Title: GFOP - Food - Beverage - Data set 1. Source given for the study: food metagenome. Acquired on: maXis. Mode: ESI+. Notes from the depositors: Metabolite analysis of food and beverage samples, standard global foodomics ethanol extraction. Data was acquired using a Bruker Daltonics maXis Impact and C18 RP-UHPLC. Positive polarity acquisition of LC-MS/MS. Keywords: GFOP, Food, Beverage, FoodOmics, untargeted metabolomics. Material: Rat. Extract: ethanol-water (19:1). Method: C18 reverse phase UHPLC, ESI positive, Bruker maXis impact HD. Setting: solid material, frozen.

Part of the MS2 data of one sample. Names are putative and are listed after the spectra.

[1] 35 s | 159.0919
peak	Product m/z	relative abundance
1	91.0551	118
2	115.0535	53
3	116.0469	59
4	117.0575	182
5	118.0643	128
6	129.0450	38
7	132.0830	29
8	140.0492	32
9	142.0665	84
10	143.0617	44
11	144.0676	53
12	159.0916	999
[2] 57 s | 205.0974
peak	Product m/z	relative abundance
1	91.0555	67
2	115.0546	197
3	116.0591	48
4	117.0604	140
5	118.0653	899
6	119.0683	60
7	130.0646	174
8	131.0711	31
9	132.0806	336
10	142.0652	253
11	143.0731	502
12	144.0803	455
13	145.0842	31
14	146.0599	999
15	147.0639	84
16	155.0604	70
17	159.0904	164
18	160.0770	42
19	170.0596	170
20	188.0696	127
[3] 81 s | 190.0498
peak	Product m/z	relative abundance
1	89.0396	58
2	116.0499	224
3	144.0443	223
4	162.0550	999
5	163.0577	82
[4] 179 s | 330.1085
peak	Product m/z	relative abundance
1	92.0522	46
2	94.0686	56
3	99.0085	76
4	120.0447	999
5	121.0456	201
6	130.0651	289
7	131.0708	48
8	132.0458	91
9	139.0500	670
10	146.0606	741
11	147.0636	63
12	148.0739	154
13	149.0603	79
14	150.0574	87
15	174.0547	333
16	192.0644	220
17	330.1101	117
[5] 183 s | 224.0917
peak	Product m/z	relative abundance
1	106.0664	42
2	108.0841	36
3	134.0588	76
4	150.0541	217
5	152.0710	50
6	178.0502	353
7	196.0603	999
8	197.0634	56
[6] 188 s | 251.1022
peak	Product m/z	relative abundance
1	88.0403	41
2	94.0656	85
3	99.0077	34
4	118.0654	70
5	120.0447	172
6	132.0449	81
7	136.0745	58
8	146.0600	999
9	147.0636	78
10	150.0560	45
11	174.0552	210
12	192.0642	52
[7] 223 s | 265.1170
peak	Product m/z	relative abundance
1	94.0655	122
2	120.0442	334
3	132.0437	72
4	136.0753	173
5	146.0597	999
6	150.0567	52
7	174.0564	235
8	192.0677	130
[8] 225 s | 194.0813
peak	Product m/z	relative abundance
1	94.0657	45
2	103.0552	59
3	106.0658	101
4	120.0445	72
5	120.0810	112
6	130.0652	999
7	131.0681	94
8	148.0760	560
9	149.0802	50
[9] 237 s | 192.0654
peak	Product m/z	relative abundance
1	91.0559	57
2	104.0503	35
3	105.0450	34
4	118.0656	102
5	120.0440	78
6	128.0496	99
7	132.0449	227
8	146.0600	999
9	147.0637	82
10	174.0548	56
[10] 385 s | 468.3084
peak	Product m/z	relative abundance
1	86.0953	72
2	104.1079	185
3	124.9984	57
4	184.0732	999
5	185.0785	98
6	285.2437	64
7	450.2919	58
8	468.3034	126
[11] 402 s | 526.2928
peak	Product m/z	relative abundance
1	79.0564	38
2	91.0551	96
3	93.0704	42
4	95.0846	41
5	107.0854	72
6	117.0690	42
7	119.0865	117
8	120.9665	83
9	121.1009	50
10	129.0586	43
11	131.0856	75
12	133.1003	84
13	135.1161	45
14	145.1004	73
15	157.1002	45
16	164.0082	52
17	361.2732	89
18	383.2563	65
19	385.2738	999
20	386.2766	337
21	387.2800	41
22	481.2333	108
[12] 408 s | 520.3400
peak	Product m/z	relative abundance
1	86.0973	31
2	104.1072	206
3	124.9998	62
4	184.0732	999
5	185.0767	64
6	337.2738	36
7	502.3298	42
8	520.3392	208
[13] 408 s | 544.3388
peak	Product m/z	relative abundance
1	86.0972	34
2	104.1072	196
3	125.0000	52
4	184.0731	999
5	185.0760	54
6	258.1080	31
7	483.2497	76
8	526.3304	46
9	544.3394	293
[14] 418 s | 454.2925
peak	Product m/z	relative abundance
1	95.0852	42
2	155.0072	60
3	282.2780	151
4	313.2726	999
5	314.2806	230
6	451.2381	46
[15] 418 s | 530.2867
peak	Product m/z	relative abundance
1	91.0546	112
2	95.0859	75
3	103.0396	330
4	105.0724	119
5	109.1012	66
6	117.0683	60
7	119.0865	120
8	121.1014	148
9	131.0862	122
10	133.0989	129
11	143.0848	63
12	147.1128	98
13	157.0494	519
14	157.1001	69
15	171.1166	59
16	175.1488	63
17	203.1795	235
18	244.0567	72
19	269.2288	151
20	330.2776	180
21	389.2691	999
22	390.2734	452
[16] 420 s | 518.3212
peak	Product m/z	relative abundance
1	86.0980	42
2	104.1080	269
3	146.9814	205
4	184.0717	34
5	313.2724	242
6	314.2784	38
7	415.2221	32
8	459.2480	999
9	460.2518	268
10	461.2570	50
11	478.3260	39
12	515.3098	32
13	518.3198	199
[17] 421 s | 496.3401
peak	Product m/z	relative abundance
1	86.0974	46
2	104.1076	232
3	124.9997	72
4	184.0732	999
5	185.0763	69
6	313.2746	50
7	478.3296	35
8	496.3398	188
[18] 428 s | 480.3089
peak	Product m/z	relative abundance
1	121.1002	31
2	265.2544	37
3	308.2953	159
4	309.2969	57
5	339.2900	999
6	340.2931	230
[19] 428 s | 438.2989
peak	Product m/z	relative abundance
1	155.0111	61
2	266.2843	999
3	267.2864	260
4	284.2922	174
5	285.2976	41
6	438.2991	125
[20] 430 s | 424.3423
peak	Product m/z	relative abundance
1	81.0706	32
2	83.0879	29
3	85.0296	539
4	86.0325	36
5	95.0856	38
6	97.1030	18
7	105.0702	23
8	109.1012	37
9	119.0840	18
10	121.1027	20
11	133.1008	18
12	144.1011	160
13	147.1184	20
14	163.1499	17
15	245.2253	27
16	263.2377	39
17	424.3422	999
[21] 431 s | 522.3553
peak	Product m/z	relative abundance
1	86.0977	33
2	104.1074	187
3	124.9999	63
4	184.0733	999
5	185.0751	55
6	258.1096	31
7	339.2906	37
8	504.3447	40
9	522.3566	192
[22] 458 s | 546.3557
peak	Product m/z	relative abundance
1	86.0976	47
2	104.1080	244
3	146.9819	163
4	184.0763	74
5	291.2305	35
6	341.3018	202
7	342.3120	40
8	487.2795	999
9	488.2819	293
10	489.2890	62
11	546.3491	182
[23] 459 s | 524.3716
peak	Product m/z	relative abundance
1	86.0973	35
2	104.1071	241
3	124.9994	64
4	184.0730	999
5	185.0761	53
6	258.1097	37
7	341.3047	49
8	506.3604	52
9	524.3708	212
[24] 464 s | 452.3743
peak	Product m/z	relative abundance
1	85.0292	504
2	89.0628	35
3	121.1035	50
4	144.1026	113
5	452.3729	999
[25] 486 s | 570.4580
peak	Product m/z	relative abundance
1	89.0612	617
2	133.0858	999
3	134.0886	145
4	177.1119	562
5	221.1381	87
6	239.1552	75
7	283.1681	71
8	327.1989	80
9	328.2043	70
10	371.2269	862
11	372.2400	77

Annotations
1 (159.0919): Composition C10H11N2+; not identified further.
Peak assignments: 91.0551 C7H7+ (loss of C3H4N2); 115.0535 C9H7+ (loss of CH4N2); 117.0575 C8H7N+•; 129.0450 C8H5N2+ (loss of C2H6); 144.0676 C9H8N2+•; 159.0916 precursor
2 (205.0974): Putatively Tryptophan (C11H12N2O2, [M+H]+): NC(Cc1c[nH]c2ccccc12)C(=O)O. Belongs to Indoles and derivatives.
Peak assignments: 115.0546 C9H7+ (loss of C2H6N2O2); 118.0653 C8H8N+ (loss of C3H5NO2); 130.0646 C9H8N+ indolylmethyl (quinolinium); 132.0806 C9H10N+ (loss of C2H3NO2); 142.0652 C10H8N+ (loss of CH5NO2); 143.0731 C10H9N+•; 144.0803 C10H10N+ (loss of CH3NO2); 146.0599 C9H8NO+ (loss of C2H5NO); 170.0596 C11H8NO+ (loss of H2O + NH3)
3 (190.0498): Level 2: Kynurenic acid | C10H7NO3 | [M+H]+ | O=C(O)c1cc(O)c2ccccc2n1 Ambiguous: 1-oxo-1,2-dihydroisoquinoline-3-carboxylic acid (O=C(O)c1cc2ccccc2c(=O)[nH]1) fits too. Class: Quinolines and derivatives.
Peak assignments: 89.0396 C7H5+; 116.0499 C8H6N+ (loss of C2H2O3); 144.0443 C9H6NO+ (loss of CH2O2); 162.0550 C9H8NO2+ (loss of CO)
4 (330.1085): Ion C16H16N3O5+, likely [M+H]+ of C16H15N3O5; structure open.
Peak assignments: 99.0085 C4H3O3+; 120.0447 C7H6NO+; 130.0651 C9H8N+; 139.0500 C6H7N2O2+; 146.0606 C9H8NO+; 149.0603 C9H9O2+; 174.0547 C10H8NO2+; 330.1101 precursor
5 (224.0917): Ion C11H14NO4+, likely [M+H]+ of C11H13NO4; structure open.
Ranked candidates for C11H13NO4 [M+H]+: CCOC(=O)C(O)C(=O)c1ccc(C)nc1 (in silico), p=0.12; 2-(4-ethoxycarbonylanilino)acetic acid, CCOC(=O)c1ccc(NCC(=O)O)cc1, p=0.03; other, p=0.85
Peak assignments: 152.0710 C8H10NO2+ (loss of C3H4O2); 178.0502 C9H8NO3+ (loss of C2H6O); 196.0603 C9H10NO4+ (loss of C2H4)
6 (251.1022): Level 3: C12H14N2O4 | [M+H]+ | CC(=O)NC(CC(=O)c1ccccc1N)C(=O)O or isomer.
Peak assignments: 88.0403 C3H6NO2+; 94.0656 C6H8N+; 99.0077 C4H3O3+; 120.0447 C7H6NO+; 132.0449 C8H6NO+; 146.0600 C9H8NO+; 150.0560 C8H8NO2+; 174.0552 C10H8NO2+ (loss of C2H7NO2)
7 (265.1170): Ion C13H17N2O4+, likely [M+H]+ of C13H16N2O4; structure open.
Ranked candidates for C13H16N2O4 [M+H]+: methyl 2-acetamido-4-(2-aminophenyl)-4-oxobutanoate, COC(=O)C(CC(=O)c1ccccc1N)NC(C)=O (in silico), p=0.19; other, p=0.81
Peak assignments: 94.0655 C6H8N+; 120.0442 C7H6NO+; 132.0437 C8H6NO+; 136.0753 C8H10NO+; 146.0597 C9H8NO+; 192.0677 C13H8N2+•
8 (194.0813): Ion C10H12NO3+, likely [M+H]+ of C10H11NO3; structure open.
Ranked candidates for C10H11NO3 [M+H]+: 4-(2-aminophenyl)-4-oxobutanoic acid, Nc1ccccc1C(=O)CCC(=O)O, p=0.46; other, p=0.54
Peak assignments: 94.0657 C6H8N+; 103.0552 C8H7+ (loss of C2H5NO3); 106.0658 C7H8N+ (loss of C3H4O3); 120.0445 C7H6NO+ (loss of C3H6O2); 120.0810 C8H10N+ (loss of C2H2O3); 130.0652 C9H8N+ (loss of CH2O2 + H2O); 148.0760 C9H10NO+ (loss of CH2O2)
9 (192.0654): Ion C10H10NO3+, likely [M+H]+ of C10H9NO3; structure open.
Peak assignments: 118.0656 C8H8N+ (loss of C2H2O3); 120.0440 C7H6NO+ (loss of C3H4O2); 128.0496 C9H6N+ (loss of CH2O2 + H2O); 132.0449 C8H6NO+ (loss of C2H4O2); 146.0600 C9H8NO+ (loss of CH2O2); 174.0548 C10H8NO2+ (loss of H2O)
10 (468.3084): LPC 14:0, C22H46NO7P, [M+H]+; lysophosphatidylcholine by its class-specific fragments. The spectrum gives chain length, not branching or attachment site.
Peak assignments: 104.1079 C5H14NO+; 184.0732 C5H15NO4P+; 285.2437 C17H33O3+
11 (526.2928): Lipid: LPE 22:6 (C27H44NO7P, [M+H]+). The chain is known only by its carbons and double bonds.
Peak assignments: 91.0551 C7H7+; 93.0704 C7H9+; 107.0854 C8H11+; 119.0865 C9H11+; 121.1009 C9H13+; 131.0856 C10H11+; 135.1161 C10H15+; 361.2732 C23H37O3+; 383.2563 C18H40O6P+; 385.2738 C25H37O3+
12 (520.3400): Level 3: LPC 18:2 | C26H50NO7P | [M+H]+.
Peak assignments: 104.1072 C5H14NO+; 124.9998 C2H6O4P+; 184.0732 C5H15NO4P+; 502.3298 C26H49NO6P+ (loss of H2O); 520.3392 precursor
13 (544.3388): Lipid: LPC 20:4 (C28H50NO7P, [M+H]+).
Peak assignments: 104.1072 C5H14NO+; 125.0000 C2H6O4P+; 184.0731 C5H15NO4P+; 526.3304 C28H49NO6P+ (loss of H2O); 544.3394 precursor
14 (454.2925): [M+H]+ of LPE 16:0, C21H44NO7P (rule-based lipid annotation). Branching and the place of the chain on the backbone are not determined.
Peak assignments: 95.0852 C7H11+
15 (530.2867): Composition C26H45NO8P+; not identified further.
Peak assignments: 91.0546 C7H7+; 95.0859 C7H11+; 103.0396 C4H7O3+; 109.1012 C8H13+; 119.0865 C9H11+; 121.1014 C9H13+; 131.0862 C10H11+; 143.0848 C11H11+; 157.0494 C7H9O4+; 171.1166 C13H15+; 175.1488 C13H19+; 203.1795 C15H23+; 389.2691 C24H37O4+
16 (518.3212): Lipid LPC 16:0 (C24H50NO7P, [M+Na]+); chains and positions are not fixed.
Peak assignments: 104.1080 C5H14NO+; 146.9814 C2H5NaO4P+; 459.2480 C21H41NaO7P+ (loss of C3H9N); 518.3198 precursor
17 (496.3401): lysophosphatidylcholine; LPC 16:0; C24H50NO7P; [M+H]+. The spectrum gives chain length, not branching or attachment site.
Peak assignments: 86.0974 C5H12N+; 104.1076 C5H14NO+; 124.9997 C2H6O4P+; 184.0732 C5H15NO4P+; 313.2746 C19H37O3+; 496.3398 precursor
18 (480.3089): Fragments are those of a lysophosphatidylethanolamine. Mass fits LPE 18:1, C23H46NO7P, as [M+H]+. Double-bond position and branching are not determined.
Peak assignments: 308.2953 C20H38NO+; 339.2900 C21H39O3+
19 (438.2989): Ion C21H45NO6P+, likely [M+H]+ of C21H44NO6P; structure open. Likely class: Glycerophospholipids.
Peak assignments: 155.0111 C3H8O5P+; 266.2843 C18H36N+; 438.2991 precursor
20 (424.3423): [M+H]+ of CAR 18:2, C25H45NO4 (rule-based lipid annotation).
Peak assignments: 81.0706 C6H9+; 95.0856 C7H11+; 105.0702 C8H9+; 109.1012 C8H13+; 263.2377 C18H31O+; 424.3422 precursor
21 (522.3553): lysophosphatidylcholine; LPC 18:1; C26H52NO7P; [M+H]+. The chain is known only by its carbons and double bonds.
Peak assignments: 104.1074 C5H14NO+; 124.9999 C2H6O4P+; 184.0733 C5H15NO4P+; 522.3566 precursor
22 (546.3557): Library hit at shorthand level: LPC 18:0 | C26H54NO7P | [M+Na]+. The spectrum gives chain length, not branching or attachment site.
Peak assignments: 104.1080 C5H14NO+; 146.9819 C2H5NaO4P+; 487.2795 C23H45NaO7P+ (loss of C3H9N); 546.3491 precursor
23 (524.3716): Fragments are those of a lysophosphatidylcholine. Mass fits LPC 18:0, C26H54NO7P, as [M+H]+.
Peak assignments: 104.1071 C5H14NO+; 124.9994 C2H6O4P+; 184.0730 C5H15NO4P+; 341.3047 C21H41O3+; 506.3604 C26H53NO6P+ (loss of H2O); 524.3708 precursor
24 (452.3743): Composition C27H50NO4+; not identified further. Likely class: Fatty Acyls.
Peak assignments: 85.0292 C4H5O2+; 144.1026 C7H14NO2+; 452.3729 precursor
25 (570.4580): Ion C29H64NO9+, likely [M+NH4]+ of C29H60O9; structure open. Likely class: Organooxygen compounds.
Ranked candidates for C29H60O9 [M+NH4]+: CCCCCCCCCCCC(C)OCCOCCOCCOCCOCCOCCOCCOCCO, p=0.26; CCCCCCCCCCCCCOCCOCCOCCOCCOCCOCCOCCOCCO, p=0.14; CCCCCCCCCCC(CC)OCCOCCOCCOCCOCCOCCOCCOCCO (in silico), p=0.04; CCCCCCC(CCCCCC)OCCOCCOCCOCCOCCOCCOCCOCCO (in silico), p=0.03; other, p=0.53
Peak assignments: 133.0858 C6H13O3+; 177.1119 C8H17O4+; 221.1381 C10H21O5+; 371.2269 C16H35O9+
